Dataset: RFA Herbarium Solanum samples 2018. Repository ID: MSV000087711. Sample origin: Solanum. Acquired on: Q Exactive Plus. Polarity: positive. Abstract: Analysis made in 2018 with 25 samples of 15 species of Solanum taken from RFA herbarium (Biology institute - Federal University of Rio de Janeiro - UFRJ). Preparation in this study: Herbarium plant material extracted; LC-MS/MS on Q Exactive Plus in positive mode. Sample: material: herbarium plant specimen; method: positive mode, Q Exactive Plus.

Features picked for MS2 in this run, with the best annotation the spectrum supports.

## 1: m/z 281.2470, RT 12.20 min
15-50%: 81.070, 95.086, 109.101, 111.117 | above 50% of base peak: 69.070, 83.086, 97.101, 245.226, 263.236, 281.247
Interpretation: Composition C18H33O2+; not identified further. Class: Fatty Acyls.
Peak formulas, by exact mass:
m/z 69.070 C5H9+
m/z 81.070 C6H9+
m/z 83.086 C6H11+
m/z 95.086 C7H11+
m/z 97.101 C7H13+
m/z 109.101 C8H13+
m/z 111.117 C8H15+
m/z 245.226 C18H29+ loss of 2 H2O
m/z 263.236 C18H31O+ loss of H2O
m/z 281.247 C18H33O2+ (precursor)

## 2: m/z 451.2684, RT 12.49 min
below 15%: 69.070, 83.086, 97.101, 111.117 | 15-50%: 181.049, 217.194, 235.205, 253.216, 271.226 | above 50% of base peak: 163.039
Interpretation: C25H39O7+; most likely C25H38O7 as [M+H]+. No structure assigned.
Ranked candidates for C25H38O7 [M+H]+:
O=C(O)CCCCCCCCC(CCCCCCO)OC(=O)C=Cc1ccc(O)c(O)c1 (in silico) 0.11
something else 0.89
Peak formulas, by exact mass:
m/z 69.070 C5H9+
m/z 83.086 C6H11+
m/z 97.101 C7H13+
m/z 111.117 C8H15+
m/z 163.039 C9H7O3+
m/z 181.049 C9H9O4+
m/z 217.194 C16H25+
m/z 235.205 C16H27O+
m/z 253.216 C16H29O2+
m/z 271.226 C16H31O3+

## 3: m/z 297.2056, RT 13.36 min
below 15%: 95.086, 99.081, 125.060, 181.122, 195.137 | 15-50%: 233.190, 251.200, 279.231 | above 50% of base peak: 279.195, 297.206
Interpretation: Composition C17H29O4+; not identified further.
Peak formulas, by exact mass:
m/z 95.086 C7H11+
m/z 99.081 C6H11O+
m/z 125.060 C7H9O2+
m/z 181.122 C11H17O2+
m/z 195.137 C12H19O2+
m/z 233.190 C16H25O+ loss of CH2O2 + H2O
m/z 251.200 C16H27O2+ loss of CH2O2
m/z 279.195 C17H27O3+ loss of H2O
m/z 297.206 C17H29O4+ (precursor)

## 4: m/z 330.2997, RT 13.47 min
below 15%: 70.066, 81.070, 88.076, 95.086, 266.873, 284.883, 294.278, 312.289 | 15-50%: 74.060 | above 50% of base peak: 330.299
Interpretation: Composition C19H40NO3+; not identified further.
Peak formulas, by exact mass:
m/z 74.060 C3H8NO+
m/z 88.076 C4H10NO+
m/z 294.278 C19H36NO+ loss of 2 H2O
m/z 312.289 C19H38NO2+ loss of H2O
m/z 330.299 C19H40NO3+ (precursor)

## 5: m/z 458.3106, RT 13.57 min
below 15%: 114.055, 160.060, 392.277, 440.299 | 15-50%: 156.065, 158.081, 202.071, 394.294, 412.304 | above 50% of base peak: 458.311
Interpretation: Composition C24H44NO7+; not identified further.
Peak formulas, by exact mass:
m/z 114.055 C5H8NO2+
m/z 156.065 C7H10NO3+
m/z 158.081 C7H12NO3+
m/z 160.060 C6H10NO4+
m/z 202.071 C8H12NO5+
m/z 394.294 C23H40NO4+ loss of CH2O2 + H2O
m/z 412.304 C23H42NO5+ loss of CH2O2
m/z 440.299 C24H42NO6+ loss of H2O
m/z 458.311 C24H44NO7+ (precursor)

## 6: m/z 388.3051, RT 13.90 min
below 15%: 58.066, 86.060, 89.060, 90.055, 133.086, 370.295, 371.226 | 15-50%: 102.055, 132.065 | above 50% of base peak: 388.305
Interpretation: C21H42NO5+; most likely C21H41NO5 as [M+H]+. No structure assigned.
Peak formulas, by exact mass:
m/z 58.066 C3H8N+
m/z 86.060 C4H8NO+
m/z 90.055 C3H8NO2+
m/z 102.055 C4H8NO2+
m/z 132.065 C5H10NO3+
m/z 370.295 C21H40NO4+ loss of H2O
m/z 388.305 C21H42NO5+ (precursor)

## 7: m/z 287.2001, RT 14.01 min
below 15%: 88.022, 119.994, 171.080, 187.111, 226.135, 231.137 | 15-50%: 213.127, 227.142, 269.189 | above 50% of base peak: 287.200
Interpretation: C19H27O2+; most likely C19H26O2 as [M+H]+. No structure assigned.
Ranked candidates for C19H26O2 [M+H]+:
1,12-dihydroxy-20-norabieta-5(10),8,11,13-tetraene, CC(C)c1cc2c(cc1O)C1=C(CC2)C(C)(C)CCC1O 0.09
COc1cc2c(cc1C(C)C)C=C1C(C)(O)CCCC12C 0.05
something else 0.86
Peak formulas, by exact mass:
m/z 171.080 C12H11O+
m/z 187.111 C13H15O+
m/z 213.127 C15H17O+ loss of C4H10O
m/z 227.142 C16H19O+ loss of C3H8O
m/z 231.137 C15H19O2+ loss of C4H8
m/z 269.189 C19H25O+ loss of H2O
m/z 287.200 C19H27O2+ (precursor)

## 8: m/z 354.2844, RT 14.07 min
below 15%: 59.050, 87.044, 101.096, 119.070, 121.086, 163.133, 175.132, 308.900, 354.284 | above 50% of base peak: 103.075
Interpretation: C17H40NO6+; most likely C17H36O6 as [M+NH4]+. No structure assigned. Class: Organooxygen compounds.
Ranked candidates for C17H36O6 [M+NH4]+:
CCCCOCCOCCOCOCCOCCOCCCC 0.42
something else 0.58
Peak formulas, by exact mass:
m/z 59.050 C3H7O+
m/z 87.044 C4H7O2+
m/z 103.075 C5H11O2+
m/z 163.133 C8H19O3+
m/z 175.132 C9H19O3+
m/z 354.284 C17H40NO6+ (precursor)

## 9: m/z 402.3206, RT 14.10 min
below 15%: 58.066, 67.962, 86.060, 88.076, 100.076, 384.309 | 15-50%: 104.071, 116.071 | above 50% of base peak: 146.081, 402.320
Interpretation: Composition C22H44NO5+; not identified further.
Peak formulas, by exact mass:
m/z 58.066 C3H8N+
m/z 86.060 C4H8NO+
m/z 88.076 C4H10NO+
m/z 100.076 C5H10NO+
m/z 104.071 C4H10NO2+
m/z 116.071 C5H10NO2+
m/z 146.081 C6H12NO3+
m/z 402.320 C22H44NO5+ (precursor)

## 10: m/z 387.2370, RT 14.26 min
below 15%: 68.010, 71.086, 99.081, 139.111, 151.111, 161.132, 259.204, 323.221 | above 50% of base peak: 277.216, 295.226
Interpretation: C20H35O7+; most likely C20H34O7 as [M+H]+. No structure assigned.
Peak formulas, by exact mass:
m/z 71.086 C5H11+
m/z 99.081 C6H11O+
m/z 139.111 C9H15O+
m/z 151.111 C10H15O+
m/z 161.132 C12H17+
m/z 277.216 C18H29O2+
m/z 295.226 C18H31O3+ loss of C2H4O4
m/z 323.221 C19H31O4+ loss of CH2O2 + H2O

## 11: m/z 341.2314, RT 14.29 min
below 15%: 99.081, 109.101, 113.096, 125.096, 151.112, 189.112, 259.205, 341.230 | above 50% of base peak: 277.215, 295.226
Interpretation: Best ion formula, uncertain: C19H33O5+.
Peak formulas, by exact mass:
m/z 99.081 C6H11O+
m/z 109.101 C8H13+
m/z 113.096 C7H13O+
m/z 125.096 C8H13O+
m/z 151.112 C10H15O+
m/z 189.112 C9H17O4+
m/z 259.205 C18H27O+ loss of CH6O4
m/z 277.215 C18H29O2+ loss of CH2O2 + H2O
m/z 295.226 C18H31O3+ loss of CH2O2
m/z 341.230 C19H33O5+ (precursor)

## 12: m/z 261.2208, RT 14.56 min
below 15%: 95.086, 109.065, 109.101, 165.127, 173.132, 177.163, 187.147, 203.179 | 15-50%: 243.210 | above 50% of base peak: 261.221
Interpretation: Composition C18H29O+; not identified further.
Peak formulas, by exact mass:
m/z 95.086 C7H11+
m/z 109.065 C7H9O+
m/z 109.101 C8H13+
m/z 165.127 C11H17O+ loss of C7H12
m/z 173.132 C13H17+ loss of C5H12O
m/z 177.163 C13H21+ loss of C5H8O
m/z 187.147 C14H19+ loss of C4H10O
m/z 203.179 C15H23+ loss of C3H6O
m/z 243.210 C18H27+ loss of H2O
m/z 261.221 C18H29O+ (precursor)

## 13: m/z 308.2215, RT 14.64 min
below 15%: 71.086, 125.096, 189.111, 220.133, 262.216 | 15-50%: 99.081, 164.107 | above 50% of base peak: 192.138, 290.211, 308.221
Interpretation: C18H30NO3+; most likely C18H29NO3 as [M+H]+. No structure assigned.
Ranked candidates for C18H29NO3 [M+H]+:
CCCCCc1ccc(C(=O)CCCCCCCC(=O)O)[nH]1 (in silico) 0.18
something else 0.82
Peak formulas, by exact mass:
m/z 71.086 C5H11+
m/z 99.081 C6H11O+
m/z 125.096 C8H13O+
m/z 164.107 C10H14NO+
m/z 192.138 C12H18NO+
m/z 220.133 C13H18NO2+ loss of C5H12O
m/z 262.216 C17H28NO+ loss of CH2O2
m/z 290.211 C18H28NO2+ loss of H2O
m/z 308.221 C18H30NO3+ (precursor)

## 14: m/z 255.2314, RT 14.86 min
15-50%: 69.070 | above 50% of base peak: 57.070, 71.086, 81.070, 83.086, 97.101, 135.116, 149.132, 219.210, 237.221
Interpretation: Composition C16H31O2+; not identified further.
Peak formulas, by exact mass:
m/z 57.070 C4H9+
m/z 69.070 C5H9+
m/z 71.086 C5H11+
m/z 81.070 C6H9+
m/z 83.086 C6H11+
m/z 97.101 C7H13+
m/z 135.116 C10H15+
m/z 219.210 C16H27+ loss of 2 H2O
m/z 237.221 C16H29O+ loss of H2O

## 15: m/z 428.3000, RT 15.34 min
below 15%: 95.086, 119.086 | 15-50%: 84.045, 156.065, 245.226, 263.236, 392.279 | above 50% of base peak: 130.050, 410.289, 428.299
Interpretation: Composition C23H42NO6+; not identified further.
Peak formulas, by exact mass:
m/z 84.045 C4H6NO+
m/z 95.086 C7H11+
m/z 119.086 C9H11+
m/z 130.050 C5H8NO3+
m/z 156.065 C7H10NO3+
m/z 245.226 C18H29+
m/z 263.236 C18H31O+
m/z 392.279 C23H38NO4+ loss of 2 H2O
m/z 410.289 C23H40NO5+ loss of H2O
m/z 428.299 C23H42NO6+ (precursor)

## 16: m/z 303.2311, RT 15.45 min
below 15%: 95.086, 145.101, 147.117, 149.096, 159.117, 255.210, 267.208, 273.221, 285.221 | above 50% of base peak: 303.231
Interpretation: Composition C20H31O2+; not identified further.
Peak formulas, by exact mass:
m/z 95.086 C7H11+
m/z 145.101 C11H13+
m/z 147.117 C11H15+
m/z 149.096 C10H13O+
m/z 159.117 C12H15+
m/z 255.210 C19H27+ loss of CH4O2
m/z 273.221 C19H29O+ loss of CH2O
m/z 285.221 C20H29O+ loss of H2O
m/z 303.231 C20H31O2+ (precursor)

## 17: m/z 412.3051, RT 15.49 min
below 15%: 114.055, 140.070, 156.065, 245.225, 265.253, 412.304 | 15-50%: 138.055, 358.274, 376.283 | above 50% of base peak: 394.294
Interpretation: Composition C23H42NO5+; not identified further.
Peak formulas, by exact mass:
m/z 114.055 C5H8NO2+
m/z 138.055 C7H8NO2+
m/z 140.070 C7H10NO2+
m/z 156.065 C7H10NO3+
m/z 245.225 C18H29+
m/z 265.253 C18H33O+
m/z 358.274 C23H36NO2+ loss of 3 H2O
m/z 394.294 C23H40NO4+ loss of H2O
m/z 412.304 C23H42NO5+ (precursor)

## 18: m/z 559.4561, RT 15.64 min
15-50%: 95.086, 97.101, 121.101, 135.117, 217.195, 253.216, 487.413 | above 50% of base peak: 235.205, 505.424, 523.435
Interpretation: C32H63O7+; most likely C32H62O7 as [M+H]+. No structure assigned. Class: Fatty Acyls.
Ranked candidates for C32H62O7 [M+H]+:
O=C(O)CCCCCCCCC(O)CCCCCCOC(=O)CCCCCCCCC(O)CCCCCCO 0.10
O=C(O)CCCCCCCCC(CCCCCCO)OC(=O)CCCCCCCCC(O)CCCCCCO 0.06
something else 0.84
Peak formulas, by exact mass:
m/z 95.086 C7H11+
m/z 97.101 C7H13+
m/z 121.101 C9H13+
m/z 135.117 C10H15+
m/z 217.195 C16H25+
m/z 235.205 C16H27O+
m/z 253.216 C16H29O2+
m/z 487.413 C32H55O3+ loss of H8O4
m/z 505.424 C32H57O4+ loss of 3 H2O
m/z 523.435 C32H59O5+ loss of 2 H2O

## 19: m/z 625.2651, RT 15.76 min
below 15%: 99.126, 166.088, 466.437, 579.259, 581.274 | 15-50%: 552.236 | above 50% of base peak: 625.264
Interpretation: C35H37N4O7+; most likely C35H36N4O7 as [M+H]+. No structure assigned. Class: Tetrapyrroles and derivatives.
Peak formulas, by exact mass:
m/z 552.236 C34H34NO6+ loss of CH3N3O
m/z 579.259 C34H35N4O5+ loss of CH2O2
m/z 581.274 C34H37N4O5+ loss of CO2
m/z 625.264 C35H37N4O7+ (precursor)

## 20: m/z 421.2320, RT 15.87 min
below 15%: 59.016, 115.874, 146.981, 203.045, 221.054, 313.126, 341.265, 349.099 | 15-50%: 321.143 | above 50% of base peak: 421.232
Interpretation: C18H39NaO7P+; most likely C18H39O7P as [M+Na]+. No structure assigned. Class: Organic phosphoric acids and derivatives.
Ranked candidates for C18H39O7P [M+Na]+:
Tri(butoxyethyl)phosphate, CCCCOCCOP(=O)(OCCOCCCC)OCCOCCCC 0.17
something else 0.83
Peak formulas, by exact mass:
m/z 146.981 C2H5NaO4P+
m/z 203.045 C6H13NaO4P+
m/z 221.054 C6H15NaO5P+
m/z 321.143 C12H27NaO6P+
m/z 341.265 C18H38NaO4+ loss of HPO3
m/z 421.232 C18H39NaO7P+ (precursor)

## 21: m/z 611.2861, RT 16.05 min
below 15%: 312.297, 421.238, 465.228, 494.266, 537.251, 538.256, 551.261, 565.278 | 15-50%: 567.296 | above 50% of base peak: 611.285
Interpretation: C35H39N4O6+; most likely C35H38N4O6 as [M+H]+. No structure assigned. Class: Tetrapyrroles and derivatives.
Ranked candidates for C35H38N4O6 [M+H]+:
CCC1c2cc3[nH]c4c(c3C)C(=O)C(C(=O)O)c4c3nc(cc4[nH]c(cc(n2)C1C)c(C(C)=O)c4C)C(C)C3CCC(=O)OC 0.13
C=Cc1c(C)c2cc3nc(c(CC(=O)O)c4[nH]c(c(C)c5nc(cc1[nH]2)C(C)=C5CC)c(C)c4C(=O)O)C(CCC(=O)O)C3C 0.07
C=Cc1c(C)c2cc3nc(c(CC(=O)OC)c4nc(cc5[nH]c(cc1[nH]2)c(C)c5CC)C(C)=C4C(=O)O)C(CCC(=O)O)C3C 0.05
C=CC1=C(C)c2cc3nc(c(CC(=O)O)c4[nH]c(cc5[nH]c(cc1n2)c(C)c5CC)c(C)c4C(=O)O)C(CCC(=O)O)C3CC 0.04
CCC1=C(C)C2=NC1=CC1=NC(=C(CC(=O)O)C3=NC(=CC4=NC(=C2)C(CC)=C4C)C(C)C3CCC(=O)OC)C(C(=O)O)=C1C (in silico) 0.03
something else 0.68
Peak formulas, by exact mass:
m/z 465.228 C29H29N4O2+
m/z 538.256 C32H34N4O4+•
m/z 567.296 C34H39N4O4+ loss of CO2
m/z 611.285 C35H39N4O6+ (precursor)

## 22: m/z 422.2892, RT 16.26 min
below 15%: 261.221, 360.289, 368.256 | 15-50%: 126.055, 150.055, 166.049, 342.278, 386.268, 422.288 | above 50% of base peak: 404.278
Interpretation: Composition C24H40NO5+; not identified further.
Peak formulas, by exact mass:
m/z 126.055 C6H8NO2+
m/z 150.055 C8H8NO2+
m/z 166.049 C8H8NO3+
m/z 261.221 C18H29O+
m/z 342.278 C23H36NO+ loss of CH4O4
m/z 360.289 C23H38NO2+ loss of CH2O3
m/z 368.256 C21H36O5+•
m/z 386.268 C24H36NO3+ loss of 2 H2O
m/z 404.278 C24H38NO4+ loss of H2O
m/z 422.288 C24H40NO5+ (precursor)

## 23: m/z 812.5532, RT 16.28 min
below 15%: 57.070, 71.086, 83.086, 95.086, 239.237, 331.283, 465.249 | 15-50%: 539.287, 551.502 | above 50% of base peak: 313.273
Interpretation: Fragments are those of a sulfoquinovosyldiacylglycerol. Mass fits SQDG 16:0_16:0, C41H78O12S, as [M+NH4]+.
Peak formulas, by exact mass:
m/z 57.070 C4H9+
m/z 71.086 C5H11+
m/z 95.086 C7H11+
m/z 239.237 C16H31O+
m/z 313.273 C19H37O3+
m/z 539.287 C25H47O10S+
m/z 551.502 C35H67O4+

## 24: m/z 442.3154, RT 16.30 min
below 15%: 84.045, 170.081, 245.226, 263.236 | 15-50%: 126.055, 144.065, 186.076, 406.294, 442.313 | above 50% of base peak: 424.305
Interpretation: Composition C24H44NO6+; not identified further.
Peak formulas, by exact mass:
m/z 84.045 C4H6NO+
m/z 126.055 C6H8NO2+
m/z 144.065 C6H10NO3+
m/z 170.081 C8H12NO3+
m/z 186.076 C8H12NO4+
m/z 245.226 C18H29+
m/z 263.236 C18H31O+
m/z 406.294 C24H40NO4+ loss of 2 H2O
m/z 424.305 C24H42NO5+ loss of H2O
m/z 442.313 C24H44NO6+ (precursor)

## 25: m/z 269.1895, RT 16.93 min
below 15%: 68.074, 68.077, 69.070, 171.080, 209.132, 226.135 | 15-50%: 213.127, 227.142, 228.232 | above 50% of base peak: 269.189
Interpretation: Composition C19H25O+; not identified further.
Peak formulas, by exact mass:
m/z 171.080 C12H11O+ loss of C7H14
m/z 213.127 C15H17O+ loss of C4H8
m/z 227.142 C16H19O+ loss of C3H6
m/z 269.189 C19H25O+ (precursor)

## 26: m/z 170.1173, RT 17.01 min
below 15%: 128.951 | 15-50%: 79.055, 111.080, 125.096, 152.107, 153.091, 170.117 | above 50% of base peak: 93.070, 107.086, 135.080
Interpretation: Composition C9H16NO2+; not identified further.
Peak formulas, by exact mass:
m/z 79.055 C6H7+ loss of C3H9NO2
m/z 93.070 C7H9+ loss of C2H7NO2
m/z 107.086 C8H11+ loss of CH5NO2
m/z 111.080 C7H11O+ loss of C2H5NO
m/z 125.096 C8H13O+ loss of CH3NO
m/z 135.080 C9H11O+ loss of H2O + NH3
m/z 152.107 C9H14NO+ loss of H2O
m/z 153.091 C9H13O2+ loss of NH3
m/z 170.117 C9H16NO2+ (precursor)

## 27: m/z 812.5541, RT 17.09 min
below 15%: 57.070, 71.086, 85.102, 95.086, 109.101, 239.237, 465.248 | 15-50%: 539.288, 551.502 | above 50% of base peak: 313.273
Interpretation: Lipid: SQDG 16:0_16:0 (C41H78O12S, [M+NH4]+).
Peak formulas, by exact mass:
m/z 71.086 C5H11+
m/z 95.086 C7H11+
m/z 109.101 C8H13+
m/z 239.237 C16H31O+
m/z 313.273 C19H37O3+
m/z 539.288 C25H47O10S+
m/z 551.502 C35H67O4+

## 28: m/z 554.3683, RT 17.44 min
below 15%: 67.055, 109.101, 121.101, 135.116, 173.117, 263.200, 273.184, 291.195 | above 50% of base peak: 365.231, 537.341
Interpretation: Best ion formula, uncertain: C30H52NO8+.
Peak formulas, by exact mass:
m/z 109.101 C8H13+
m/z 173.117 C9H17O3+
m/z 263.200 C17H27O2+
m/z 273.184 C18H25O2+
m/z 291.195 C18H27O3+
m/z 365.231 C21H33O5+
m/z 537.341 C30H49O8+ loss of NH3

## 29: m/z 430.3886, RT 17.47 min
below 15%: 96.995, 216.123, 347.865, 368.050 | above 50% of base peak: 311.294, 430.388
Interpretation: Composition C25H52NO4+; not identified further.
Peak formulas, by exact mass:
m/z 311.294 C20H39O2+
m/z 430.388 C25H52NO4+ (precursor)

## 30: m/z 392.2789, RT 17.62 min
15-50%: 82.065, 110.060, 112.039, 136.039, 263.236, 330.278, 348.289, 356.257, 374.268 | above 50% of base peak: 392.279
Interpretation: Composition C23H38NO4+; not identified further.
Peak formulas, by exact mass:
m/z 82.065 C5H8N+
m/z 110.060 C6H8NO+
m/z 112.039 C5H6NO2+
m/z 136.039 C7H6NO2+
m/z 263.236 C18H31O+
m/z 330.278 C22H36NO+ loss of CH2O3
m/z 348.289 C22H38NO2+ loss of CO2
m/z 356.257 C23H34NO2+ loss of 2 H2O
m/z 374.268 C23H36NO3+ loss of H2O
m/z 392.279 C23H38NO4+ (precursor)
